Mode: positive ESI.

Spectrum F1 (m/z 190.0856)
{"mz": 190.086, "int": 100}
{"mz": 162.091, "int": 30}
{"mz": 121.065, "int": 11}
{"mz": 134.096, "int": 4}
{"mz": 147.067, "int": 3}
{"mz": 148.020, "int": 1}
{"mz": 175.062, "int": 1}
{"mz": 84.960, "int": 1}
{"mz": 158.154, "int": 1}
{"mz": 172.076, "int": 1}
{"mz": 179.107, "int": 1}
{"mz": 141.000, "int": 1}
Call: The ion is C11H12NO2+. Confidence 1.00. Retention 816 s.
Fragment ions: 121.065: C8H9O+ (C3H3NO lost); 134.096: C9H12N+ (C2O2 lost); 162.091: C10H12NO+ (CO lost); 190.086: precursor

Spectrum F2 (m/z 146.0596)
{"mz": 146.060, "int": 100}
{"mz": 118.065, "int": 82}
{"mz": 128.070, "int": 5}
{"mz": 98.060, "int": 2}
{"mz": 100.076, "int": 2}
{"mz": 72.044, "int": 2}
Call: The ion is C9H8NO+. Confidence 1.00. Retention 818 s.
Fragment ions: 118.065: C8H8N+ (CO lost); 146.060: precursor

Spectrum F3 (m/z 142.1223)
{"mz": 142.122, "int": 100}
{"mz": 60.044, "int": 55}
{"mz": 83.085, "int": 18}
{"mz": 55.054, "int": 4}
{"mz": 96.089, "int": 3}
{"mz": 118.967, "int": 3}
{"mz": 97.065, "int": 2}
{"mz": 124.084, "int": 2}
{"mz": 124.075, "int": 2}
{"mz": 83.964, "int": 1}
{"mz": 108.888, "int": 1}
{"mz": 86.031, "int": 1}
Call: Ion C8H16NO+, likely [M+H]+ of C8H15NO; structure open. Confidence 0.90. Retention 823 s.
Fragment ions: 55.054: C4H7+ (C4H9NO lost); 60.044: C2H6NO+ (C6H10 lost); 83.085: C6H11+ (C2H5NO lost); 142.122: precursor
Possible structures for C8H15NO [M+H]+ (probability): N-Cyclohexylacetamide, CC(=O)NC1CCCCC1, p=0.47; other, p=0.53

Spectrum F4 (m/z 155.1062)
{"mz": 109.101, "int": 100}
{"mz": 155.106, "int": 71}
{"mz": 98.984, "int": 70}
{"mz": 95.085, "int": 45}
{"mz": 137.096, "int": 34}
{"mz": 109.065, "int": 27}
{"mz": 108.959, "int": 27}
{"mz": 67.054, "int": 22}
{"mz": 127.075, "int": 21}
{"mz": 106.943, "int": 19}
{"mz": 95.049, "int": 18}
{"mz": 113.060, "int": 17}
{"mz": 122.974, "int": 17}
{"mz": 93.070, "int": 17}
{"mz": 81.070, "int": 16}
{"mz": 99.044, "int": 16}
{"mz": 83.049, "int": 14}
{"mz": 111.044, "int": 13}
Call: Ion C9H15O2+, likely [M+H]+ of C9H14O2; structure open. Confidence 0.91. Retention 832 s.
Fragment ions: 67.054: C5H7+ (C4H8O2 lost); 81.070: C6H9+ (C3H6O2 lost); 83.049: C5H7O+ (C4H8O lost); 93.070: C7H9+ (C2H6O2 lost); 95.049: C6H7O+ (C3H8O lost); 95.085: C7H11+ (C2H4O2 lost); 99.044: C5H7O2+ (C4H8 lost); 109.065: C7H9O+ (C2H6O lost); 109.101: C8H13+ (CH2O2 lost); 111.044: C6H7O2+ (C3H8 lost); 113.060: C6H9O2+ (C3H6 lost); 127.075: C7H11O2+ (C2H4 lost); 137.096: C9H13O+ (H2O lost); 155.106: precursor

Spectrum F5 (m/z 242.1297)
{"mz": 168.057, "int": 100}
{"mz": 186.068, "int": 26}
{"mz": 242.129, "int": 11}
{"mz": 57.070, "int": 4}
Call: C13H20ClNO, seen as [M+H]+; assigned to threo-Dihydrobupropion, CC(NC(C)(C)C)C(O)c1cccc(Cl)c1. Confidence 0.97. Retention 835 s.
Fragment ions: 168.057: C9H11ClN+ (C4H10O lost); 186.068: C9H13ClNO+ from *NC(C)C(O)c1cccc(Cl)c1; 242.129: precursor
Possible structures for C13H20ClNO [M+H]+ (probability): threo-Dihydrobupropion, CC(NC(C)(C)C)C(O)c1cccc(Cl)c1, p=0.97; other, p=0.03

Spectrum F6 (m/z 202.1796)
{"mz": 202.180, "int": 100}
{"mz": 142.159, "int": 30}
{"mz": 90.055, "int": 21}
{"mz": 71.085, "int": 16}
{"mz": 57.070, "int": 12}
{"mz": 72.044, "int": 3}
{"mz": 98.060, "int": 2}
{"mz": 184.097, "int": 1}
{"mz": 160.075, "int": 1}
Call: Ion C11H24NO2+, likely [M+H]+ of C11H23NO2; structure open. Likely class: Carboxylic acids and derivatives. Confidence 0.99. Retention 835 s.
Fragment ions: 57.070: C4H9+; 71.085: C5H11+; 72.044: C3H6NO+; 90.055: C3H8NO2+; 98.060: C5H8NO+; 142.159: C9H20N+ (C2H4O2 lost); 202.180: precursor

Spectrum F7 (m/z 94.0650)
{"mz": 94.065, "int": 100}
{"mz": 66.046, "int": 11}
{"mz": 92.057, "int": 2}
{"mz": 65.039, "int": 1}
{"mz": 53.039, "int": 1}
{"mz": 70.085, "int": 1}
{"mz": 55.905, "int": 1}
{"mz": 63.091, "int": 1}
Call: The ion is C6H8N+. Confidence 1.00. Retention 840 s.
Fragment ions: 53.039: C4H5+ (C2H3N lost); 65.039: C5H5+ (CH3N lost); 94.065: precursor

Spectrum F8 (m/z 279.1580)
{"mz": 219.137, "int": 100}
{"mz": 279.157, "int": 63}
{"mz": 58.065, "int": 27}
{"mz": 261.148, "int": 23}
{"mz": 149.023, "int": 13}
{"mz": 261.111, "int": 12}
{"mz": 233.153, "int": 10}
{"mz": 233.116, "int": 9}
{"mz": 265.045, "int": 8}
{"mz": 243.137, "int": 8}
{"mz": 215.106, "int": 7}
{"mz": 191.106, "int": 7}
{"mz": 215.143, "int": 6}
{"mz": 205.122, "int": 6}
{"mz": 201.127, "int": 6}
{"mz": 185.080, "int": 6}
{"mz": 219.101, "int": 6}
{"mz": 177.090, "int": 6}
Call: Best ion formula, uncertain: C16H23O4+. Confidence 0.63. Retention 852 s.
Fragment ions: 149.023: C8H5O3+; 177.090: C11H13O2+; 185.080: C9H13O4+ (C7H10 lost); 191.106: C12H15O2+ (C4H8O2 lost); 201.127: C14H17O+ (C2H6O3 lost); 205.122: C13H17O2+ (C3H6O2 lost); 215.106: C14H15O2+ (C2H8O2 lost); 215.143: C15H19O+ (CH2O2 + H2O lost); 219.101: C13H15O3+ (C3H8O lost); 219.137: C14H19O2+ (C2H4O2 lost); 233.116: C14H17O3+ (C2H6O lost); 233.153: C15H21O2+ (CH2O2 lost); 243.137: C16H19O2+ (2 H2O lost); 261.148: C16H21O3+ (H2O lost); 279.157: precursor

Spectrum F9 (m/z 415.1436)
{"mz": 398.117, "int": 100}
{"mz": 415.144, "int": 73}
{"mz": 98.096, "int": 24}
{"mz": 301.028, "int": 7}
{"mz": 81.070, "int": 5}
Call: C17H20F6N2O3, seen as [M+H]+; assigned to flecainide, O=C(NCC1CCCCN1)c1cc(OCC(F)(F)F)ccc1OCC(F)(F)F. Confidence 0.95. Retention 863 s.
Fragment ions: 81.070: C6H9+; 98.096: C6H12N+ from *CC1CCCCN1; 301.028: C11H7F6O3+ from *C(=O)c1cc(OCC(F)(F)F)ccc1OCC(F)(F)F; 398.117: C17H18F6NO3+ (NH3 lost); 415.144: precursor
Possible structures for C17H20F6N2O3 [M+H]+ (probability): flecainide, O=C(NCC1CCCCN1)c1cc(OCC(F)(F)F)ccc1OCC(F)(F)F, p=0.95; other, p=0.05

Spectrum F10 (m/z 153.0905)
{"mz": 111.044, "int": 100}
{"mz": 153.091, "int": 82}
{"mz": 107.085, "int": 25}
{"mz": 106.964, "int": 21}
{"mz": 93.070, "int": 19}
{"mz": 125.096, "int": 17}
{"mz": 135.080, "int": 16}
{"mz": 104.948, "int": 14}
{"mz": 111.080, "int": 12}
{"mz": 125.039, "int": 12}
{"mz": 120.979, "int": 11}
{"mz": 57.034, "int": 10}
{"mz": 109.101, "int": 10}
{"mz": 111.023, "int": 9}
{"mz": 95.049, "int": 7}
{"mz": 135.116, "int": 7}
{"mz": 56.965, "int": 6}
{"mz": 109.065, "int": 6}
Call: The ion is C9H13O2+. Confidence 0.99. Retention 864 s.
Fragment ions: 57.034: C3H5O+ (C6H8O lost); 93.070: C7H9+ (C2H4O2 lost); 95.049: C6H7O+ (C3H6O lost); 107.085: C8H11+ (CH2O2 lost); 109.065: C7H9O+ (C2H4O lost); 109.101: C8H13+ (CO2 lost); 111.044: C6H7O2+ (C3H6 lost); 111.080: C7H11O+ (C2H2O lost); 125.096: C8H13O+ (CO lost); 135.080: C9H11O+ (H2O lost); 153.091: precursor

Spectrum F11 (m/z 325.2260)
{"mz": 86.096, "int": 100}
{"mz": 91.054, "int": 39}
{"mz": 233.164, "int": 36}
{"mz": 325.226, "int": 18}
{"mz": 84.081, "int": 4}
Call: C21H29N2O, seen as [M]+; assigned to Denatonium, CC[N+](CC)(CC(=O)Nc1c(C)cccc1C)Cc1ccccc1. Confidence 0.90. Retention 865 s.
Fragment ions: 84.081: C5H10N+; 86.096: C5H12N+; 91.054: C7H7+ benzyl/tropylium; 233.164: C14H21N2O+ (C7H8 lost); 325.226: precursor
Possible structures for C21H29N2O [M]+ (probability): Denatonium, CC[N+](CC)(CC(=O)Nc1c(C)cccc1C)Cc1ccccc1, p=0.90; other, p=0.10

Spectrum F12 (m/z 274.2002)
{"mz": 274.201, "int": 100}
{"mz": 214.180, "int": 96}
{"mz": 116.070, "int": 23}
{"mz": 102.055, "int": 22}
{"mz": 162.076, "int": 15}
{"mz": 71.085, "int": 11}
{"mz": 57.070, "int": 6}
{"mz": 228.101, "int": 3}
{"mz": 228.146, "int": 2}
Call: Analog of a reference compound (CCCCCCCCNC(CC(=O)O)C(=O)O); mass difference +28.0313, +C2H4. That gives C14H27NO4 ([M+H]+). The link is tentative. Retention 866 s.
Fragment ions: 57.070: C4H9+; 71.085: C5H11+; 102.055: C4H8NO2+; 116.070: C5H10NO2+; 162.076: C6H12NO4+; 214.180: C12H24NO2+ (C2H4O2 lost); 274.201: precursor

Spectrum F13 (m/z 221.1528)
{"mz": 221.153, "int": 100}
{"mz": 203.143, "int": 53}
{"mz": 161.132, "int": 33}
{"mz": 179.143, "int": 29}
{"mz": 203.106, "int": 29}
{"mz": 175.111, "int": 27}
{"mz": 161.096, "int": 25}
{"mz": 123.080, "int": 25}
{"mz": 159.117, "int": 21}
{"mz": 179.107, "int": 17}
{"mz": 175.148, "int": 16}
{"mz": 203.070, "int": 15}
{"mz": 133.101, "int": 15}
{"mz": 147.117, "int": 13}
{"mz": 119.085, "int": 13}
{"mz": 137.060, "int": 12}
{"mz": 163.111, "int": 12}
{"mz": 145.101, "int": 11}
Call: The ion is C14H21O2+. Confidence 1.00. Retention 866 s.
Fragment ions: 119.085: C9H11+; 123.080: C8H11O+ (C6H10O lost); 133.101: C10H13+ (C4H8O2 lost); 137.060: C8H9O2+ (C6H12 lost); 145.101: C11H13+ (C3H8O2 lost); 147.117: C11H15+ (C3H6O2 lost); 159.117: C12H15+ (C2H6O2 lost); 161.096: C11H13O+ (C3H8O lost); 161.132: C12H17+ (C2H4O2 lost); 163.111: C11H15O+ (C3H6O lost); 175.111: C12H15O+ (C2H6O lost); 175.148: C13H19+ (CH2O2 lost); 179.107: C11H15O2+ (C3H6 lost); 179.143: C12H19O+ (C2H2O lost); 203.143: C14H19O+ (H2O lost); 221.153: precursor

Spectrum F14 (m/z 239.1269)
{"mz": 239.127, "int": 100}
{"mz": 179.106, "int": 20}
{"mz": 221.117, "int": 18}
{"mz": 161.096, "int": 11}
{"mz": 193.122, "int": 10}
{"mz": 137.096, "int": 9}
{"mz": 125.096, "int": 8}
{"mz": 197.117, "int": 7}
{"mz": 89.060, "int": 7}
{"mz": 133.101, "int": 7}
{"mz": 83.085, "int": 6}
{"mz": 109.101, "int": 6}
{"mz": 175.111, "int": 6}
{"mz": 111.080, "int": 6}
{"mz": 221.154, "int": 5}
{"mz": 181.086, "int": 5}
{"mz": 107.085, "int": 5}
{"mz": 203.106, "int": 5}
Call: Ion C13H19O4+, likely [M+H]+ of C13H18O4; structure open. Confidence 0.93. Retention 868 s.
Fragment ions: 83.085: C6H11+; 89.060: C4H9O2+; 107.085: C8H11+; 109.101: C8H13+; 111.080: C7H11O+; 125.096: C8H13O+; 133.101: C10H13+; 137.096: C9H13O+; 161.096: C11H13O+ (C2H6O3 lost); 175.111: C12H15O+ (CH2O2 + H2O lost); 179.106: C11H15O2+ (C2H4O2 lost); 181.086: C10H13O3+ (C3H6O lost); 193.122: C12H17O2+ (CH2O2 lost); 197.117: C11H17O3+ (C2H2O lost); 203.106: C13H15O2+ (2 H2O lost); 221.117: C13H17O3+ (H2O lost); 239.127: precursor

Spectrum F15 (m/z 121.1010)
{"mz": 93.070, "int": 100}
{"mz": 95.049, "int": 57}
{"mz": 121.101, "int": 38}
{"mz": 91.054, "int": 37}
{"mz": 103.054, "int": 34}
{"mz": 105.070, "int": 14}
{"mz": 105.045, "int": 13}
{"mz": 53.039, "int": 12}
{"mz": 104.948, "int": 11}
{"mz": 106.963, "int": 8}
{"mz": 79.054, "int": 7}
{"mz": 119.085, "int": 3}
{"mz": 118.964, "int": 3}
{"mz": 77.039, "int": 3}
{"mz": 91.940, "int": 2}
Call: The ion is C9H13+. Confidence 1.00. Retention 873 s.
Fragment ions: 53.039: C4H5+ (C5H8 lost); 79.054: C6H7+ (C3H6 lost); 91.054: C7H7+ (C2H6 lost); 93.070: C7H9+ (C2H4 lost); 105.070: C8H9+ (CH4 lost); 121.101: precursor
Possible structures for C9H14O [M+H-H2O]+ (probability): 2-methylocta-3,5,7-trien-2-ol, C=CC=CC=CC(C)(C)O, p=0.06; nona-3,5,7-trien-2-ol, CC=CC=CC=CC(C)O, p=0.06; 2,6-dimethylhept-5-en-3-yn-2-ol, CC(C)=CC#CC(C)(C)O, p=0.04; other, p=0.84

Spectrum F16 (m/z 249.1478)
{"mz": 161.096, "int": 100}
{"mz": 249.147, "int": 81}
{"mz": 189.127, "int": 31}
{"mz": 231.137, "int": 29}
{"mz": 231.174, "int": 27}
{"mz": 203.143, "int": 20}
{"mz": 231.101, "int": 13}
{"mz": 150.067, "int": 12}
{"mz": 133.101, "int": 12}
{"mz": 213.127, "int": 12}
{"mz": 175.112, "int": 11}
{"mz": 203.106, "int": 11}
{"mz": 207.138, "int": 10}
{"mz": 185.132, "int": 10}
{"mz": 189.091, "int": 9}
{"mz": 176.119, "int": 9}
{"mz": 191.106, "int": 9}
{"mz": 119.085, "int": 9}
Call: The ion is C15H21O3+. Likely class: Prenol lipids. Confidence 1.00. Retention 881 s.
Fragment ions: 119.085: C9H11+; 133.101: C10H13+; 150.067: C9H10O2+•; 161.096: C11H13O+ (C4H8O2 lost); 175.112: C12H15O+ (C3H6O2 lost); 185.132: C14H17+ (CH2O2 + H2O lost); 189.091: C12H13O2+ (C3H8O lost); 189.127: C13H17O+ (C2H4O2 lost); 191.106: C12H15O2+ (C3H6O lost); 203.106: C13H15O2+ (C2H6O lost); 203.143: C14H19O+ (CH2O2 lost); 207.138: C13H19O2+ (C2H2O lost); 213.127: C15H17O+ (2 H2O lost); 231.137: C15H19O2+ (H2O lost); 249.147: precursor

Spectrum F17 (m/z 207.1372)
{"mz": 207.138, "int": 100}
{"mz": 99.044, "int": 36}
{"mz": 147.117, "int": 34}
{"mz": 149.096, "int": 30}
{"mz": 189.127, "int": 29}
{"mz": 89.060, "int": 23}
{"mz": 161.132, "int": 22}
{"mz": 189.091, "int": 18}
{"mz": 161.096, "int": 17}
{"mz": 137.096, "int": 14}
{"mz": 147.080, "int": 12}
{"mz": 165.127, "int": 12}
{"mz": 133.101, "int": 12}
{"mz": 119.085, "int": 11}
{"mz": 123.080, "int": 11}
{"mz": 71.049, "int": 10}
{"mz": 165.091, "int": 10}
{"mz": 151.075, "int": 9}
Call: The ion is C13H19O2+. Confidence 1.00. Retention 882 s.
Fragment ions: 71.049: C4H7O+; 99.044: C5H7O2+; 119.085: C9H11+ (C4H8O2 lost); 123.080: C8H11O+ (C5H8O lost); 133.101: C10H13+ (C3H6O2 lost); 137.096: C9H13O+ (C4H6O lost); 147.080: C10H11O+ (C3H8O lost); 147.117: C11H15+ (C2H4O2 lost); 149.096: C10H13O+ (C3H6O lost); 151.075: C9H11O2+ (C4H8 lost); 161.096: C11H13O+ (C2H6O lost); 161.132: C12H17+ (CH2O2 lost); 165.091: C10H13O2+ (C3H6 lost); 165.127: C11H17O+ (C2H2O lost); 189.127: C13H17O+ (H2O lost); 207.138: precursor

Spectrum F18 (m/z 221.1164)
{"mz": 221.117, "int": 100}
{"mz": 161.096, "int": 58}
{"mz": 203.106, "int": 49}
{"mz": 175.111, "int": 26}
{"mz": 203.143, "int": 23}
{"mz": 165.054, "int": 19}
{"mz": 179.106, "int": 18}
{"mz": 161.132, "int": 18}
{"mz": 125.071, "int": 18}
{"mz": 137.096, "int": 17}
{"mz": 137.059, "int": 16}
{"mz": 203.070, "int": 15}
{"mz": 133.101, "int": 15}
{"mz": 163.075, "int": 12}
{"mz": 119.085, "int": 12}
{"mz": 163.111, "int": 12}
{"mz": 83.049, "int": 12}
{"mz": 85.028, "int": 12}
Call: The ion is C13H17O3+. Confidence 1.00. Retention 884 s.
Fragment ions: 83.049: C5H7O+; 85.028: C4H5O2+; 119.085: C9H11+; 133.101: C10H13+ (C3H4O3 lost); 137.059: C8H9O2+ (C5H8O lost); 137.096: C9H13O+ (C4H4O2 lost); 161.096: C11H13O+ (C2H4O2 lost); 163.075: C10H11O2+ (C3H6O lost); 163.111: C11H15O+ (C2H2O2 lost); 165.054: C9H9O3+ (C4H8 lost); 175.111: C12H15O+ (CH2O2 lost); 179.106: C11H15O2+ (C2H2O lost); 203.106: C13H15O2+ (H2O lost); 221.117: precursor
Possible structures for C13H16O3 [M+H]+ (probability): CC(=O)C=CC12OC1(C)C=CC(=O)C2(C)C, p=0.11; other, p=0.89

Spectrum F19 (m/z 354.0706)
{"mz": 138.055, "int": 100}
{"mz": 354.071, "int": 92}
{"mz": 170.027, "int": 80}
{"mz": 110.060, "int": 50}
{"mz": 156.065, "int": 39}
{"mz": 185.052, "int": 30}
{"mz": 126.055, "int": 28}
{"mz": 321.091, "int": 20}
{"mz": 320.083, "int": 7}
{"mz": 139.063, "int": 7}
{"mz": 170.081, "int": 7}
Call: Formula C15H13F2N3O3S, ion [M+H]+. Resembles 4'-O-Demethyl pantoprazole sulfide (COc1c(CSc2nc3ccc(OC(F)F)cc3[nH]2)[nH]ccc1=O) but not peak for peak; possibly an isomer. Retention 885 s.
Fragment ions: 110.060: C6H8NO+; 126.055: C6H8NO2+; 138.055: C7H8NO2+; 170.027: C7H8NO2S+; 185.052: C8H7F2N2O+; 320.083: C15H12F2N3O3+ (H2S lost); 321.091: C15H13F2N3O3+•; 354.071: precursor

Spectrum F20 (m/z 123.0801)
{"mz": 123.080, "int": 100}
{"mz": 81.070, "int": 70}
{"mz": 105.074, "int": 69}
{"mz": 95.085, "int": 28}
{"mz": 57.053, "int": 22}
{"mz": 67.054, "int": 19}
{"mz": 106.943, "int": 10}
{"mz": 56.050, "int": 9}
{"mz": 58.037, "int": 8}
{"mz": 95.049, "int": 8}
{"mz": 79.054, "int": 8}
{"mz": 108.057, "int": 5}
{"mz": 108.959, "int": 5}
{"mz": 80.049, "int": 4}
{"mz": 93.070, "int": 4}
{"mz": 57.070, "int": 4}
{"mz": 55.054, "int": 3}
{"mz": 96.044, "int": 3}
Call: Ion C8H11O+, likely [M+H]+ of C8H10O; structure open. Confidence 0.99. Retention 890 s.
Fragment ions: 55.054: C4H7+ (C4H4O lost); 57.070: C4H9+ (C4H2O lost); 67.054: C5H7+ (C3H4O lost); 79.054: C6H7+ (C2H4O lost); 81.070: C6H9+ (C2H2O lost); 93.070: C7H9+ (CH2O lost); 95.049: C6H7O+ (C2H4 lost); 95.085: C7H11+ (CO lost); 123.080: precursor
Possible structures for C8H10O [M+H]+ (probability): 4-Ethylphenol, CCc1ccc(O)cc1, p=0.06; 2-Methylbenzyl alcohol, Cc1ccccc1CO, p=0.05; 2-Ethylphenol, CCc1ccccc1O, p=0.03; other, p=0.86

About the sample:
Mass spectrometer: Q Exactive HF
Study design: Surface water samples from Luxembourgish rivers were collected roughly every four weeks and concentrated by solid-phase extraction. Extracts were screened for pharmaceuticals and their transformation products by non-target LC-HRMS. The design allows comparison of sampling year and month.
Material: river surface water
Extract: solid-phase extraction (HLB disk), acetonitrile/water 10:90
Setting: river, Luxembourg monitoring
Method: LC-HRMS Q Exactive HF, positive mode
Dataset: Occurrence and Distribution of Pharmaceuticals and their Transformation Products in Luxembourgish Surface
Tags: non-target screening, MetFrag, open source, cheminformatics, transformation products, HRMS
